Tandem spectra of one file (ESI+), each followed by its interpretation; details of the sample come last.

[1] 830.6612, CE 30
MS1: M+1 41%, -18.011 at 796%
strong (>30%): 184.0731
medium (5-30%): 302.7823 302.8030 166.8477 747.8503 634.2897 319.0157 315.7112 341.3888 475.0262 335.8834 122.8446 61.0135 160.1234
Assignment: Lipid: PC 39:1 (C47H92NO8P, [M+H]+). Retention time: 1091 s.
Assigned peaks: 184.0731: C5H15NO4P+

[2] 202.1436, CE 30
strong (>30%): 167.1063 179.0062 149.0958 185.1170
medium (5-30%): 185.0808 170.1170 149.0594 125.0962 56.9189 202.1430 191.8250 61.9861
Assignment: Composition C10H20NO3+; not identified further. Retention time: 1069 s.
Assigned peaks: 202.1430: C10H20NO3+ precursor | 185.1170: C10H17O3+ | 170.1170: C9H16NO2+ | 167.1063: C10H15O2+ | 149.0958: C10H13O+ | 125.0962: C8H13O+

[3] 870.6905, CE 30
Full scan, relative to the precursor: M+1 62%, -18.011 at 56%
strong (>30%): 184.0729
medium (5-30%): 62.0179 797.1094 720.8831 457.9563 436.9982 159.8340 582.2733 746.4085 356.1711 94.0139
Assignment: [M+H]+ of PC 42:2, C50H96NO8P (rule-based lipid annotation). Sum composition; the individual chains are not resolved. Retention time: 1070 s.
Assigned peaks: 184.0729: C5H15NO4P+ | 94.0139: CH4NO4+

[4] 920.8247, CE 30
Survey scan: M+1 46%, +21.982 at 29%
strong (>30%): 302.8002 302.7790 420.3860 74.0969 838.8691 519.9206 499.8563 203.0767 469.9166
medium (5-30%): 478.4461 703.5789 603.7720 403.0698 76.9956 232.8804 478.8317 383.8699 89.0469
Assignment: Unknown. Retention time: 1108 s.

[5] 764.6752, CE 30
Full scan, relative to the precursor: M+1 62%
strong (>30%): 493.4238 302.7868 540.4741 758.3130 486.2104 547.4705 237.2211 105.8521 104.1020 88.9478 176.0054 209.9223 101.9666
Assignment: Level 3: TG 44:2 | C47H86O6 | [M+NH4]+. Sum composition; the individual chains are not resolved. Retention time: 1100 s.
Assigned peaks: 237.2211: C16H29O+

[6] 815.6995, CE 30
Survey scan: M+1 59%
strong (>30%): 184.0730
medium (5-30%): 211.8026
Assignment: [M+H]+ of SM 42:1;O2, C47H95N2O6P (rule-based lipid annotation). Only the total of carbons and double bonds is known. Retention time: 1085 s.
Assigned peaks: 184.0730: C5H15NO4P+

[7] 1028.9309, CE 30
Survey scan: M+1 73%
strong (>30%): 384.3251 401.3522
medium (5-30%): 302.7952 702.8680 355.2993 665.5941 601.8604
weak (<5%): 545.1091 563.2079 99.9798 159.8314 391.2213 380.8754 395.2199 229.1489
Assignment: No annotation. Retention time: 1114 s.

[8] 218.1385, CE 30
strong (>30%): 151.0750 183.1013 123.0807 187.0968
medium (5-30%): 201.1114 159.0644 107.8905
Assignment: C10H20NO4+; most likely C10H16O4 as [M+NH4]+. No structure assigned. Retention time: 1082 s.
Assigned peaks: 187.0968: C9H15O4+ | 183.1013: C10H15O3+ | 151.0750: C9H11O2+ | 123.0807: C8H11O+
Ranked candidates for C10H16O4 [M+NH4]+: methyl 5-(5-oxooxolan-2-yl)pentanoate, COC(=O)CCCCC1CCC(=O)O1 0.08 | methyl 4-[(3R,5R)-5-methyl-2-oxooxolan-3-yl]butanoate, COC(=O)CCCC1CC(C)OC1=O 0.07 | methyl 3-(2,2-dimethyl-5-oxooxolan-3-yl)propanoate, COC(=O)CCC1CC(=O)OC1(C)C 0.06 | none of these 0.79

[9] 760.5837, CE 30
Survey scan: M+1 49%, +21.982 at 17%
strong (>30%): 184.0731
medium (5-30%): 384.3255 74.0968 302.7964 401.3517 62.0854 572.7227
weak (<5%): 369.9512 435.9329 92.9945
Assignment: phosphatidylcholine; PC 34:1; C42H82NO8P; [M+H]+. Only the total of carbons and double bonds is known. Retention time: 1071 s.
Assigned peaks: 184.0731: C5H15NO4P+ | 74.0968: C4H12N+

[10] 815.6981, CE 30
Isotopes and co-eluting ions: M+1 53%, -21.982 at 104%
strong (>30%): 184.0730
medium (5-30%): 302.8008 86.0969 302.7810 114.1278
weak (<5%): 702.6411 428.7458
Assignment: C47H96N2O6P+; most likely C47H95N2O6P as [M+H]+. No structure assigned. Retention time: 1106 s.
Assigned peaks: 184.0730: C5H15NO4P+ | 114.1278: C7H16N+ | 86.0969: C5H12N+

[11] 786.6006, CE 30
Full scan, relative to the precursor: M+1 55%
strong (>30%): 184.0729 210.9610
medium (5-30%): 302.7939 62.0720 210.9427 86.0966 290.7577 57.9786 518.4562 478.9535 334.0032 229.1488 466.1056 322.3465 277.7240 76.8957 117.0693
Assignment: Lipid: PC 36:2 (C44H84NO8P, [M+H]+). Sum composition; the individual chains are not resolved. Retention time: 1103 s.
Assigned peaks: 184.0729: C5H15NO4P+ | 117.0693: C9H9+ | 86.0966: C5H12N+

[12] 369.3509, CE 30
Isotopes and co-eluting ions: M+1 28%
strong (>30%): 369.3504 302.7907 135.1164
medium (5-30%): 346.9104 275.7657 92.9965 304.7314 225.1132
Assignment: Unknown. Retention time: 1105 s.

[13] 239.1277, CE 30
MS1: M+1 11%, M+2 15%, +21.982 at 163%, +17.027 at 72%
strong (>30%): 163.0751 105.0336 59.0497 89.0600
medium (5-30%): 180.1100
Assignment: C13H19O4+; most likely C13H18O4 as [M+H]+. No structure assigned. Retention time: 1080 s.
Assigned peaks: 163.0751: C10H11O2+ | 105.0336: C7H5O+ | 89.0600: C4H9O2+ | 59.0497: C3H7O+
Ranked candidates for C13H18O4 [M+H]+: 2-[2-(2-methoxyethoxy)ethoxy]-1-phenylethanone, COCCOCCOCC(=O)c1ccccc1 0.14 | 1-(2-hydroxypropoxy)propan-2-yl benzoate, CC(O)COCC(C)OC(=O)c1ccccc1 0.09 | none of these 0.77

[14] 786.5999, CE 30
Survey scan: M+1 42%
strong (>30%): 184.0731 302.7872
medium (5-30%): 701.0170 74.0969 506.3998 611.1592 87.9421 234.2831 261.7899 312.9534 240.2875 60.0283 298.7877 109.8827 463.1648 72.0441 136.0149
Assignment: [M+H]+ of PC 36:2, C44H84NO8P (rule-based lipid annotation). Only the total of carbons and double bonds is known. Retention time: 1077 s.
Assigned peaks: 184.0731: C5H15NO4P+ | 74.0969: C4H12N+ | 72.0441: C3H6NO+

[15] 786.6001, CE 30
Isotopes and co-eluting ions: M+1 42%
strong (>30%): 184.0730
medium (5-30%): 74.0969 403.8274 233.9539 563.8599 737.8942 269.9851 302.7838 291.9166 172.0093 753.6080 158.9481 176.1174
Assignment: PC 36:2, C44H84NO8P, [M+H]+; phosphatidylcholine by its class-specific fragments. Only the total of carbons and double bonds is known. Retention time: 1090 s.
Assigned peaks: 184.0730: C5H15NO4P+ | 158.9481: C4O5P+ | 74.0969: C4H12N+

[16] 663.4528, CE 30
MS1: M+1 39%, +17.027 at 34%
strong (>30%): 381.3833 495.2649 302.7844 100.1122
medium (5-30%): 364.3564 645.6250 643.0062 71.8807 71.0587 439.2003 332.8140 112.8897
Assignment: Unassigned. Retention time: 1073 s.

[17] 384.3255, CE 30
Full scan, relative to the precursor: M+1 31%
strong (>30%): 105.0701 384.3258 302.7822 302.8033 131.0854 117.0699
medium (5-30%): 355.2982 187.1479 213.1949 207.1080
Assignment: Composition C26H42NO+; not identified further. Retention time: 1085 s.
Assigned peaks: 384.3258: C26H42NO+ precursor | 187.1479: C14H19+ | 131.0854: C10H11+ | 117.0699: C9H9+ | 105.0701: C8H9+

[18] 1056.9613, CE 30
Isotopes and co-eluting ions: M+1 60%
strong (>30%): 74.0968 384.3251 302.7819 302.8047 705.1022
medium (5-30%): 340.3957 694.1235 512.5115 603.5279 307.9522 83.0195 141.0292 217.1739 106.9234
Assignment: Unknown. Retention time: 1075 s.

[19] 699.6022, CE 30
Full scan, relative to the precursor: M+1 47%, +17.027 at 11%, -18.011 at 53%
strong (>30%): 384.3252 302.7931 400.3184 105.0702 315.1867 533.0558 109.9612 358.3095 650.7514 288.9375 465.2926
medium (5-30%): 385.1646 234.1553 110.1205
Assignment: Unassigned. Retention time: 1101 s.

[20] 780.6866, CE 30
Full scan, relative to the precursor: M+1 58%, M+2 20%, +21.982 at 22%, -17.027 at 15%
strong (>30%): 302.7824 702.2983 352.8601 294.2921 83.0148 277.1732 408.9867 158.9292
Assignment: Not annotated. Retention time: 1070 s.

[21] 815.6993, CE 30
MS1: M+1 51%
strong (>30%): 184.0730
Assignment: Lipid: SM 42:1;O2 (C47H95N2O6P, [M+H]+). Sum composition; the individual chains are not resolved. Retention time: 1075 s.
Assigned peaks: 184.0730: C5H15NO4P+

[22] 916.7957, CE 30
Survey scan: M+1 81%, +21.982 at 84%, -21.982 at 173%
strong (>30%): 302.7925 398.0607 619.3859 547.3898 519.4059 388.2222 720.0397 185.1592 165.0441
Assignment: Not annotated. Retention time: 1098 s.

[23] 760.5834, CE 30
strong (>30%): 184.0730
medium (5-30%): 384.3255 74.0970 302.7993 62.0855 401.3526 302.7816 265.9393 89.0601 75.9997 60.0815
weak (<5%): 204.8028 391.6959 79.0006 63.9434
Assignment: Composition C42H83NO8P+; not identified further. Retention time: 1082 s.
Assigned peaks: 184.0730: C5H15NO4P+ | 74.0970: C4H12N+ | 60.0815: C3H10N+

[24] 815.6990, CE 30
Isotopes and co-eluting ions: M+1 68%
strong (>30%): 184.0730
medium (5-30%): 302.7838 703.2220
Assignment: Lipid: SM 42:1;O2 (C47H95N2O6P, [M+H]+). Only the total of carbons and double bonds is known. Retention time: 1096 s.
Assigned peaks: 184.0730: C5H15NO4P+

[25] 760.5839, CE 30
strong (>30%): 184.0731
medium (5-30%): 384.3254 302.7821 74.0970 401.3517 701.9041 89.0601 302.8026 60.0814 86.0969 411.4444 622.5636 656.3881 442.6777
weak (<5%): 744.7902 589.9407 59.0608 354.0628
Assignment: C42H83NO8P+; most likely C42H82NO8P as [M+H]+. No structure assigned. Class: Glycerophospholipids. Retention time: 1103 s.
Assigned peaks: 184.0731: C5H15NO4P+ | 86.0969: C5H12N+ | 74.0970: C4H12N+ | 60.0814: C3H10N+

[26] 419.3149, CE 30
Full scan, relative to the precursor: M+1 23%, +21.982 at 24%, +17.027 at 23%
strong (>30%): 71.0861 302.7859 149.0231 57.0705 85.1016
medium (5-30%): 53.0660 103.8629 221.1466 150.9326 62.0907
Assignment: C26H43O4+; most likely C26H42O4 as [M+H]+. No structure assigned. Retention time: 1104 s.
Assigned peaks: 149.0231: C8H5O3+ | 85.1016: C6H13+ | 71.0861: C5H11+ | 57.0705: C4H9+
Ranked candidates for C26H42O4 [M+H]+: Maxacalcitol, C=C1C(=CC=C2CCCC3(C)C2CCC3C(C)OCCC(C)(C)O)CC(O)CC1O 0.30 | Diisononyl phthalate, CC(C)CCCCCCOC(=O)c1ccccc1C(=O)OCCCCCCC(C)C 0.12 | Octyl decyl phthalate, CCCCCCCCCCOC(=O)c1ccccc1C(=O)OCCCCCCCC 0.09 | Dinonyl phthalate, CCCCCCCCCOC(=O)c1ccccc1C(=O)OCCCCCCCCC 0.03 | none of these 0.46

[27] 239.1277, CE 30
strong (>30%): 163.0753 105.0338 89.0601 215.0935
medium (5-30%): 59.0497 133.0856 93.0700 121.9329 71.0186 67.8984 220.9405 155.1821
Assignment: C13H19O4+; most likely C13H18O4 as [M+H]+. No structure assigned. Class: Benzene and substituted derivatives. Retention time: 1069 s.
Assigned peaks: 163.0753: C10H11O2+ | 133.0856: C6H13O3+ | 105.0338: C7H5O+ | 93.0700: C7H9+ | 89.0601: C4H9O2+ | 59.0497: C3H7O+

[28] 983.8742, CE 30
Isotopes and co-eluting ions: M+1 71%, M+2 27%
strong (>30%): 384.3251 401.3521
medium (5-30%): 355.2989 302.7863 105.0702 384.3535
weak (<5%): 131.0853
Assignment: Not annotated. Retention time: 1103 s.

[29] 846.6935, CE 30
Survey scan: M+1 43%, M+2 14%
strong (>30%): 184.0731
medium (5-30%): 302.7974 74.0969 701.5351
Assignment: [M+H]+ of PC 40:0, C48H96NO8P (rule-based lipid annotation). Retention time: 1112 s.
Assigned peaks: 184.0731: C5H15NO4P+ | 74.0969: C4H12N+

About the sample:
Mass spectrometer: Thermo Q Exactive HF-X Orbitrap
Method: data-dependent MS2, positive mode
Run type: pooled QC
Sample metadata: material: Hep3B Cells; chromatography: Reversed phase; Thermo Accucore C30 (150 x 2.1mm,2.6um)
Dataset: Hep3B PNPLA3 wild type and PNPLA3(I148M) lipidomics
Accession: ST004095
